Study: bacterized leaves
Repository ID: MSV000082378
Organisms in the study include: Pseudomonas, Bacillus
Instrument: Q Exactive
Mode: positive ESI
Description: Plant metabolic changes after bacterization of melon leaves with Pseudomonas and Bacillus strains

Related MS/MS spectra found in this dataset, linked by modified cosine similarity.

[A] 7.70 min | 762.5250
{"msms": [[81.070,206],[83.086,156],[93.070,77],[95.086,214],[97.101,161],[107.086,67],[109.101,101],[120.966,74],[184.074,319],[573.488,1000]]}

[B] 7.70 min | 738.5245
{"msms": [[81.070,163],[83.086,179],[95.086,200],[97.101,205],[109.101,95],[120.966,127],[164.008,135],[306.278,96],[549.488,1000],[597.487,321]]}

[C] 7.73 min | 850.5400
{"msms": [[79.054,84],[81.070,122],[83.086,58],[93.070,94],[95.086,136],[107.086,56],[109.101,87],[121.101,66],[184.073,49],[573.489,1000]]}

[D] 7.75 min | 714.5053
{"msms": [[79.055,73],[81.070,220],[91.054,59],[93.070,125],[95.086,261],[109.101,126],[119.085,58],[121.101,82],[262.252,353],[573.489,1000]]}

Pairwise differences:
C vs A: delta m/z 88.015, +C3H4O3
C vs D: delta m/z 136.035, +C4H8O5
A vs B: delta m/z 24.000, +C2

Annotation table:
C: Likely formula C43H77O13P ([M+NH4]+, ion C43H81NO13P+). Likely class: Glycerophospholipids.
A: The ion is C40H77NO10P+. Likely class: Glycerophospholipids.
D: phosphatidylethanolamine; PE 34:3; C39H72NO8P; [M+H]+.
B: phosphatidylglycerol (or its isomer BMP); PG 32:1; C38H73O10P; [M+NH4]+. Sum composition; the individual chains are not resolved.
